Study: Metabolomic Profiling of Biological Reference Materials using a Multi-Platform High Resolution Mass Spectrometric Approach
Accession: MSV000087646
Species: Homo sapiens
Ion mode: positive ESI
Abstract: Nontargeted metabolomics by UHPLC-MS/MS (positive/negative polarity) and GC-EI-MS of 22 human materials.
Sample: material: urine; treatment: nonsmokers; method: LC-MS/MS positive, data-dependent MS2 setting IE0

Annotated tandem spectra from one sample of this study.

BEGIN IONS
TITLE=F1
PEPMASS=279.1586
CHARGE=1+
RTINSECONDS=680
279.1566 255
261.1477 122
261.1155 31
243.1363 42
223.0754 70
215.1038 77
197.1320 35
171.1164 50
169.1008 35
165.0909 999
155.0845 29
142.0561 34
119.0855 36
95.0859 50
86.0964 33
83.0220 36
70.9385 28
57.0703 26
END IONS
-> Main product ions: 261.1477 C16H21O3+, 171.1164 C13H15+, 165.0909 C10H13O2+, 95.0859 C7H11+. The ion is C16H23O4+. Estimated probability 0.99.
Structure candidates for C16H22O4 [M+H]+, most likely first: alpha-Cehc, Cc1c(C)c2c(c(C)c1O)CCC(C)(CCC(=O)O)O2 (0.31) | CC(=O)Oc1c(C)c(C)c2c(c1C)CCC(C)(CO)O2 (0.07) | CC(=O)OCC1(C)CCc2c(C)c(O)c(C)c(C)c2O1 (0.05) | other (0.57)

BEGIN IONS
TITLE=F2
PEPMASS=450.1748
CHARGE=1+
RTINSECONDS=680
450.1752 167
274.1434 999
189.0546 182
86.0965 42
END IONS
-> Main product ions: 274.1434 C16H20NO3+, 189.0546 C11H9O3+. C22H28NO9+; most likely C22H27NO9 as [M+H]+. No structure assigned. Class: Organooxygen compounds. Estimated probability 0.98.
Structure candidates for C22H27NO9 [M+H]+, most likely first: O=C(O)C1OC(Oc2cc(C=CC=CC(=O)N3CCCCC3)ccc2O)C(O)C(O)C1O (0.13) | O=C(O)C1OC(Oc2ccc(C=CC=CC(=O)N3CCCCC3)cc2O)C(O)C(O)C1O (in silico) (0.12) | other (0.75)

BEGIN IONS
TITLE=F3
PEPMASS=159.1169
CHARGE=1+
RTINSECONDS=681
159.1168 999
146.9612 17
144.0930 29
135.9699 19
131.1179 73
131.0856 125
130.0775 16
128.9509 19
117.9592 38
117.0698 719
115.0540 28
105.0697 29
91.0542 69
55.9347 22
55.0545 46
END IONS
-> Main product ions: 131.0856 C10H11+, 117.0698 C9H9+, 91.0542 C7H7+, 55.0545 C4H7+. The ion is C12H15+. Possibly formed in the source. Estimated probability 0.99.

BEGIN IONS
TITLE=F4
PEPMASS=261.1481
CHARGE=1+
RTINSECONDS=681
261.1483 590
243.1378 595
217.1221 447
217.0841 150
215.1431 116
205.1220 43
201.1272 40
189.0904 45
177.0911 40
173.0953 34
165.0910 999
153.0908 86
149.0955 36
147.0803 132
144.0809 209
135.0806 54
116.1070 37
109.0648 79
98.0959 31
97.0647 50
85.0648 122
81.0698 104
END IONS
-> The ion is C16H21O3+. Class: Benzopyrans. Estimated probability 1.00.

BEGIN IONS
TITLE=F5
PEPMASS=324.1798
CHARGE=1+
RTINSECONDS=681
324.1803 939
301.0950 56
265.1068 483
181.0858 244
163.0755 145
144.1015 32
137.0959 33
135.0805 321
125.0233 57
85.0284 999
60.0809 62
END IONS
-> The ion is C17H26NO5+. Class: Fatty Acyls. Estimated probability 0.94.

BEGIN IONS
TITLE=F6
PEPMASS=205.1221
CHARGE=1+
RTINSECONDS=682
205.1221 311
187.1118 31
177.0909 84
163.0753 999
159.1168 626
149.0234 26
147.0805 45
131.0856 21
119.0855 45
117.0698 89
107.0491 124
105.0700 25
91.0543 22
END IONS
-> Fragment formulas: 177.0909 C11H13O2+, 163.0753 C10H11O2+, 159.1168 C12H15+, 147.0805 C10H11O+, 117.0698 C9H9+, 107.0491 C7H7O+. The ion is C13H17O2+. Class: Phenylpropanoic acids. Estimated probability 1.00.

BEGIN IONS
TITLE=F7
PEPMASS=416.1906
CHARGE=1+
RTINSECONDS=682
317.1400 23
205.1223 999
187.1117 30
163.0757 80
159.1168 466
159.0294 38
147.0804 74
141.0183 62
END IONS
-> Fragment formulas: 205.1223 C13H17O2+, 163.0757 C10H11O2+, 159.1168 C12H15+, 147.0804 C10H11O+. C19H30NO9+; most likely C19H26O9 as [M+NH4]+. No structure assigned. Estimated probability 0.98.

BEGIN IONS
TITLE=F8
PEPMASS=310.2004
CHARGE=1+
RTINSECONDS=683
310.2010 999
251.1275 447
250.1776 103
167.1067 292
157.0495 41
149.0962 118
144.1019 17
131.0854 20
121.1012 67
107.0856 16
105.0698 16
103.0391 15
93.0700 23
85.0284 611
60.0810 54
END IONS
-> Fragments: 251.1275 C14H19O4+, 167.1067 C10H15O2+, 149.0962 C10H13O+, 121.1012 C9H13+, 85.0284 C4H5O2+, 60.0810 C3H10N+. Fragments are those of a acylcarnitine. Mass fits CAR 10:3, C17H27NO4, as [M+H]+.

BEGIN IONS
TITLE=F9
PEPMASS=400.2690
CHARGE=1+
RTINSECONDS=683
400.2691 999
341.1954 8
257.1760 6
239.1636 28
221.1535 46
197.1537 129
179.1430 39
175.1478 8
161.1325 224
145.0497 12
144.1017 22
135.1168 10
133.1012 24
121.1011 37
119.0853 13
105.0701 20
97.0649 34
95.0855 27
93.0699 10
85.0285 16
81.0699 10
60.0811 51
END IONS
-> Assigned ions: 221.1535 C14H21O2+, 197.1537 C12H21O2+, 161.1325 C12H17+, 60.0811 C3H10N+. The ion is C21H38NO6+. Estimated probability 0.99.

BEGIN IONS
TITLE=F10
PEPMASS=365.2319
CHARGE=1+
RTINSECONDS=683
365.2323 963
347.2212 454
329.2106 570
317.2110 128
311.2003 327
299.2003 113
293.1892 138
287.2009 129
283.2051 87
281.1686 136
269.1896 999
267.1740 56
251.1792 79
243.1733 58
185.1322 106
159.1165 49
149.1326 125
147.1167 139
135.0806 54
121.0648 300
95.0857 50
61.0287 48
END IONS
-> Main product ions: 329.2106 C21H29O3+, 269.1896 C19H25O+. The ion is C21H33O5+. Class: Steroids and steroid derivatives. Estimated probability 1.00.

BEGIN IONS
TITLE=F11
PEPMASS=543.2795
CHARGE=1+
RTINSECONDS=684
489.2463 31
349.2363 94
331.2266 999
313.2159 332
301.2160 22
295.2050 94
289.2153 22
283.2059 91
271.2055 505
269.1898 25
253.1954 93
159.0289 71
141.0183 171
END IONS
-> Main product ions: 331.2266 C21H31O3+, 313.2159 C21H29O2+, 271.2055 C19H27O+. C27H43O11+; most likely C27H42O11 as [M+H]+. No structure assigned. Class: Steroids and steroid derivatives. Estimated probability 0.81.
Structure candidates for C27H42O11 [M+H]+, most likely first: Cortolone-3-glucuronide, CC12CC(OC3OC(C(=O)O)C(O)C(O)C3O)CCC1CCC1C2C(=O)CC2(C)C1CCC2(O)C(O)CO (0.49) | CC12CCC(OC3OC(C(=O)O)C(O)C(O)C3O)CC1CCC1C2C(=O)CC2(C)C1CCC2(O)C(O)CO (0.12) | other (0.39)

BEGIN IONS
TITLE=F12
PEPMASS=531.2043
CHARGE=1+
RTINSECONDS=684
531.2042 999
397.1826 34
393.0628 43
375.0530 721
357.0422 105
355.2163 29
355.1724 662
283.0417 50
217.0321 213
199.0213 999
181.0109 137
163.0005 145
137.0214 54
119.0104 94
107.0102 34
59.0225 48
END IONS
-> Main product ions: 375.0530 C12H16NaO12+, 355.1724 C16H28NaO7+, 217.0321 C6H10NaO7+, 199.0213 C6H8NaO6+, 181.0109 C6H6NaO5+, 163.0005 C6H4NaO4+. C22H36NaO13+; most likely C22H36O13 as [M+Na]+. No structure assigned. Estimated probability 0.99.
